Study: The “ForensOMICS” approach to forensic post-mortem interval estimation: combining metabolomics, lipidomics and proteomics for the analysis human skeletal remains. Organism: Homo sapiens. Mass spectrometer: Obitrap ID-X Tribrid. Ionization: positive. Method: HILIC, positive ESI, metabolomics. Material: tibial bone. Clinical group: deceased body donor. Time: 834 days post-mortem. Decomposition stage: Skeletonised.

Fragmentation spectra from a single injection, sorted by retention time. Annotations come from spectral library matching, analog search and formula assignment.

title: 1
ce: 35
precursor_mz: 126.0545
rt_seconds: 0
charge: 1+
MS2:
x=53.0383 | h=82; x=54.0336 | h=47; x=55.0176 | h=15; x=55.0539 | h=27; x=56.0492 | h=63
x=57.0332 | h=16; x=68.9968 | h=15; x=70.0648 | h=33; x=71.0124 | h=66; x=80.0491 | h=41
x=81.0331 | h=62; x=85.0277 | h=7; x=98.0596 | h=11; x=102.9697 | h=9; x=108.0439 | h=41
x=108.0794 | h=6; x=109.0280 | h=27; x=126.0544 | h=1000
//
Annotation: Ion formula C6H8NO2+; adduct and structure open. Estimated probability 1.00.
Assigned peaks: 53.0383 = C4H5+; 54.0336 = C3H4N+; 55.0176 = C3H3O+; 55.0539 = C4H7+; 56.0492 = C3H6N+; 57.0332 = C3H5O+; 68.9968 = C3HO2+; 70.0648 = C4H8N+; 71.0124 = C3H3O2+; 80.0491 = C5H6N+; 81.0331 = C5H5O+; 85.0277 = C4H5O2+; 98.0596 = C5H8NO+; 108.0439 = C6H6NO+; 109.0280 = C6H5O2+; 126.0544 = precursor

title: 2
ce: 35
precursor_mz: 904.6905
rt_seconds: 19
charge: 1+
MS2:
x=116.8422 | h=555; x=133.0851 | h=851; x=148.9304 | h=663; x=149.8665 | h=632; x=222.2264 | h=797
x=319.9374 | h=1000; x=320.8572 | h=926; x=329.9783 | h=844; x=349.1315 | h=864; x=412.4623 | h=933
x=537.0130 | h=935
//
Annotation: Unassigned.

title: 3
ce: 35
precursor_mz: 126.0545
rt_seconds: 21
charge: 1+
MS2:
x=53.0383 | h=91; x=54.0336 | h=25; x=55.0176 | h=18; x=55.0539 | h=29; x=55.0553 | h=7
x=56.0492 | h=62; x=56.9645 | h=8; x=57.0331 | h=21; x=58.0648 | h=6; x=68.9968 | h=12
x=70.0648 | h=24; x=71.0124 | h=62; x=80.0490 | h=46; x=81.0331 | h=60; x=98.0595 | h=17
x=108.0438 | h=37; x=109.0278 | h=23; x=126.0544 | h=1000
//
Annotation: Ion formula C6H8NO2+; adduct and structure open. Estimated probability 1.00.
Assigned peaks: 53.0383 = C4H5+; 54.0336 = C3H4N+; 55.0176 = C3H3O+; 55.0539 = C4H7+; 56.0492 = C3H6N+; 57.0331 = C3H5O+; 68.9968 = C3HO2+; 70.0648 = C4H8N+; 71.0124 = C3H3O2+; 80.0490 = C5H6N+; 81.0331 = C5H5O+; 98.0595 = C5H8NO+; 108.0438 = C6H6NO+; 109.0278 = C6H5O2+; 126.0544 = precursor

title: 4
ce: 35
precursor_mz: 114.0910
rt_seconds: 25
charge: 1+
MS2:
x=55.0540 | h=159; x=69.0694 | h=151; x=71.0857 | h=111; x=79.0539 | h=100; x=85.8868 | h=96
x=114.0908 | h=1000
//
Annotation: Ion formula C6H12NO+; adduct and structure open. Estimated probability 1.00.
Assigned peaks: 55.0540 = C4H7+; 69.0694 = C5H9+; 71.0857 = C5H11+; 79.0539 = C6H7+; 114.0908 = precursor

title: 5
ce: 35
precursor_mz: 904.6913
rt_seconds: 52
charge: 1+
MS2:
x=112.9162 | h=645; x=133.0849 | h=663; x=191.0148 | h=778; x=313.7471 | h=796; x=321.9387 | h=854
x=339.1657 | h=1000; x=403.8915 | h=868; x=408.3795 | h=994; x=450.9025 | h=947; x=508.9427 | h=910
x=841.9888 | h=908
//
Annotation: Unassigned.

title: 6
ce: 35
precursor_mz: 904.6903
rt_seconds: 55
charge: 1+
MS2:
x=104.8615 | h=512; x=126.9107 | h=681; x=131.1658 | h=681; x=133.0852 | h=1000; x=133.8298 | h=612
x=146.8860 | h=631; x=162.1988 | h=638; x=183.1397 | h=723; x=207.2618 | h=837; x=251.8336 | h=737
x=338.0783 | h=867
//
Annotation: Not annotated.

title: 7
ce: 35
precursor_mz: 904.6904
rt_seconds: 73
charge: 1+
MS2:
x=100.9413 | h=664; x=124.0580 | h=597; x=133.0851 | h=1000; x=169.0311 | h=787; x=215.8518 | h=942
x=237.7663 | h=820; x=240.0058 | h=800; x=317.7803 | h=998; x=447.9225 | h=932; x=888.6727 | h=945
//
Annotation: No confident match or formula.

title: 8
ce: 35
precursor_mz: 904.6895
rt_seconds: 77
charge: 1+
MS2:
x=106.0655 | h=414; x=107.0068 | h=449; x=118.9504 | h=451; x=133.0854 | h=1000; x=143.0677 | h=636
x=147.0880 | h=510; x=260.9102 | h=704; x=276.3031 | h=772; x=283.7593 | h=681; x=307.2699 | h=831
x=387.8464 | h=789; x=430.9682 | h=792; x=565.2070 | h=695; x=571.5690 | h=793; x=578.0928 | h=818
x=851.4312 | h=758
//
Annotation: Unassigned.

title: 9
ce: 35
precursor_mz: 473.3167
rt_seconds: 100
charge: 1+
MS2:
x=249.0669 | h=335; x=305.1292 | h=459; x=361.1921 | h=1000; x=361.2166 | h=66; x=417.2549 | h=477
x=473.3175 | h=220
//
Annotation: C29H46O3P+; most likely C29H45O3P as [M+H]+. No structure assigned. Estimated probability 0.91.
Assigned peaks: 249.0669 = C13H14O3P+; 305.1292 = C17H22O3P+; 361.1921 = C21H30O3P+; 473.3175 = precursor
Structure candidates for C29H45O3P [M+H]+, most likely first: 25% CC(C)(C)c1ccc(OP(C)(=O)Oc2ccc(C(C)(C)C)cc2C(C)(C)C)c(C(C)(C)C)c1; 14% bis(2,4-ditert-butylphenyl) methyl phosphite, COP(Oc1ccc(C(C)(C)C)cc1C(C)(C)C)Oc1ccc(C(C)(C)C)cc1C(C)(C)C; 11% Cc1cc(C(C)(C)C)c(OP(O)Oc2ccc(C(C)(C)C)cc2C(C)(C)C)c(C(C)(C)C)c1; 50% something else

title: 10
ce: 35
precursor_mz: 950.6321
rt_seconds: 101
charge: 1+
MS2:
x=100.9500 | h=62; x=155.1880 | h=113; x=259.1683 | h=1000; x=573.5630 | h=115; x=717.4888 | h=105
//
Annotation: No confident match or formula.

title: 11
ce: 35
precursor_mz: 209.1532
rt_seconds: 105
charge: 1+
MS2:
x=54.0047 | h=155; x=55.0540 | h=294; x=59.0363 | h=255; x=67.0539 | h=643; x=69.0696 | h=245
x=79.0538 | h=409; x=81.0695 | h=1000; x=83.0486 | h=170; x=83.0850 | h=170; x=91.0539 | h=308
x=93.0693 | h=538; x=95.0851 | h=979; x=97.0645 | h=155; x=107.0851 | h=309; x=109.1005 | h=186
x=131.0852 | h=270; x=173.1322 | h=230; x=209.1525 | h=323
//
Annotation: Ion formula C13H21O2+; adduct and structure open. Estimated probability 1.00.
Assigned peaks: 55.0540 = C4H7+; 67.0539 = C5H7+; 69.0696 = C5H9+; 79.0538 = C6H7+; 81.0695 = C6H9+; 83.0486 = C5H7O+; 83.0850 = C6H11+; 91.0539 = C7H7+; 93.0693 = C7H9+; 95.0851 = C7H11+; 97.0645 = C6H9O+; 107.0851 = C8H11+; 109.1005 = C8H13+; 131.0852 = C10H11+; 173.1322 = C13H17+; 209.1525 = precursor

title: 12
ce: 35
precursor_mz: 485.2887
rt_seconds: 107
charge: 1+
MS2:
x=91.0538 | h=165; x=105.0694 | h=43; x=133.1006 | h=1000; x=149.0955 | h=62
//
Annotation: [M+H]+ of C29H40O6; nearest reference CCCc1ccc(C2OC(C(O)CO)C3OC(c4ccc(CCC)cc4)OC(CCC)C3O2)cc1, or a close isomer.
Assigned peaks: 91.0538 = C7H7+; 105.0694 = C8H9+; 133.1006 = C10H13+; 149.0955 = C10H13O+

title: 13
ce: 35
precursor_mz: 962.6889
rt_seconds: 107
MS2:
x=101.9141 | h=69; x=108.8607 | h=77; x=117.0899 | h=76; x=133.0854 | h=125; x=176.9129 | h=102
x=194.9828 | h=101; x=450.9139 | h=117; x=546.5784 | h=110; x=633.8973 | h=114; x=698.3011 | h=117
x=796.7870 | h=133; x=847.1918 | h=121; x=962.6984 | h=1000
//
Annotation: No annotation.

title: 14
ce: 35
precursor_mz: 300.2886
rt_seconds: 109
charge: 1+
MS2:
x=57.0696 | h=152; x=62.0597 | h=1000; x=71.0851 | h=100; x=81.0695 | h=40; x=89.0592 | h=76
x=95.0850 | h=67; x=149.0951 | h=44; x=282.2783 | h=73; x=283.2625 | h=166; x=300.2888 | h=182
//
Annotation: [M+H]+, C18H37NO2, C(C)CCCCCCCCCCCCCC(=O)NCCO, Palmitoylethanolamide [level 2] Lipid shorthand: NAE 16:0. The spectrum does not place double bonds or branches.
Assigned peaks: 57.0696 = C4H9+; 62.0597 = C2H8NO+; 71.0851 = C5H11+; 81.0695 = C6H9+; 95.0850 = C7H11+; 282.2783 = C18H36NO+; 283.2625 = C18H35O2+; 300.2888 = precursor

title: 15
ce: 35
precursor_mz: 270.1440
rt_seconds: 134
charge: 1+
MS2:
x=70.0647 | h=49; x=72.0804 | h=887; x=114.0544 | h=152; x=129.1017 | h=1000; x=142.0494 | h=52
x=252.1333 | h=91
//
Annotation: C12H20N3O4+; most likely C12H19N3O4 as [M+H]+. No structure assigned. Estimated probability 0.93.
Assigned peaks: 70.0647 = C4H8N+; 72.0804 = C4H10N+; 114.0544 = C5H8NO2+; 129.1017 = C6H13N2O+; 142.0494 = C6H8NO3+; 252.1333 = C12H18N3O3+

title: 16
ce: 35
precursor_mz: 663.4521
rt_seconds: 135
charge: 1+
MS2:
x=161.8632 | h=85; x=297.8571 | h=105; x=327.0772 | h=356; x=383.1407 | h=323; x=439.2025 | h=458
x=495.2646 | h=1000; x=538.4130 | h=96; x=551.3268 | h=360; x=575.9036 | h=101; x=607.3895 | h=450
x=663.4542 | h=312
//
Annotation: Formula C42H63O4P, ion [M+H]+. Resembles Tris(2,4-di-tert-butylphenyl)phosphate (CC(C)(C)c1ccc(OP(=O)(Oc2ccc(C(C)(C)C)cc2C(C)(C)C)Oc2ccc(C(C)(C)C)cc2C(C)(C)C)c(C(C)(C)C)c1) but not peak for peak; possibly an isomer.
Assigned peaks: 439.2025 = C26H32O4P+; 495.2646 = C30H40O4P+; 551.3268 = C34H48O4P+; 607.3895 = C38H56O4P+; 663.4542 = precursor

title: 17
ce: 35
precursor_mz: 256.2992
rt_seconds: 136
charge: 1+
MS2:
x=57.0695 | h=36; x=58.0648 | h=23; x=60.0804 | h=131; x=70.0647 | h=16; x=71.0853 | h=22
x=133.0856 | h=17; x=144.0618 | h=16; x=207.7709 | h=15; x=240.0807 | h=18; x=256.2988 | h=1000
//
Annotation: Trimethyltetradecylammonium, CCCCCCCCCCCCCC[N+](C)(C)C or a close isomer (C17H38N, [M]+). Estimated probability 0.91.
Assigned peaks: 57.0695 = C4H9+; 58.0648 = C3H8N+; 60.0804 = C3H10N+; 71.0853 = C5H11+; 256.2988 = precursor
Structure candidates for C17H38N [M]+, most likely first: 91% Trimethyltetradecylammonium, CCCCCCCCCCCCCC[N+](C)(C)C; 9% something else

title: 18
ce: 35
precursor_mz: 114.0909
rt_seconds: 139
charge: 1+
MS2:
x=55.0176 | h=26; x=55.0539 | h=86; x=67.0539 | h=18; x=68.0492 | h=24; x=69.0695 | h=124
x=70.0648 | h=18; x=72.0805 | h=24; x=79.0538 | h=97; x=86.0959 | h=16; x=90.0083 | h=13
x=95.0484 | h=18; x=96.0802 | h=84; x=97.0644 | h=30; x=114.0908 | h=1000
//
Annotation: Ion formula C6H12NO+; adduct and structure open. Estimated probability 1.00.
Assigned peaks: 55.0176 = C3H3O+; 55.0539 = C4H7+; 67.0539 = C5H7+; 68.0492 = C4H6N+; 69.0695 = C5H9+; 70.0648 = C4H8N+; 72.0805 = C4H10N+; 79.0538 = C6H7+; 86.0959 = C5H12N+; 96.0802 = C6H10N+; 97.0644 = C6H9O+; 114.0908 = precursor

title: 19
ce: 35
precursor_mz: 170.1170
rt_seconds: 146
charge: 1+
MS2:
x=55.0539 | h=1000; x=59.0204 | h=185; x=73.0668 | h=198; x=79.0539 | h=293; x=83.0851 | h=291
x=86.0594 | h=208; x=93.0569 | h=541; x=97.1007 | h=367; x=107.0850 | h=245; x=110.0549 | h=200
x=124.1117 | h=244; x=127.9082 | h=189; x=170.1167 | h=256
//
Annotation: Ion formula C9H16NO2+; adduct and structure open. Estimated probability 1.00.
Assigned peaks: 55.0539 = C4H7+; 79.0539 = C6H7+; 83.0851 = C6H11+; 86.0594 = C4H8NO+; 93.0569 = C6H7N+•; 97.1007 = C7H13+; 107.0850 = C8H11+; 124.1117 = C8H14N+; 170.1167 = precursor

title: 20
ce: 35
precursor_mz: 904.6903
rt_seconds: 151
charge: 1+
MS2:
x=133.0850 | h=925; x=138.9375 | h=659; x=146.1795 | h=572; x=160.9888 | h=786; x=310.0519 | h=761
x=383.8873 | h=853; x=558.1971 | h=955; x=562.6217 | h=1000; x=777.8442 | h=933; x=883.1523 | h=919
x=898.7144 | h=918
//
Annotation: Unknown.
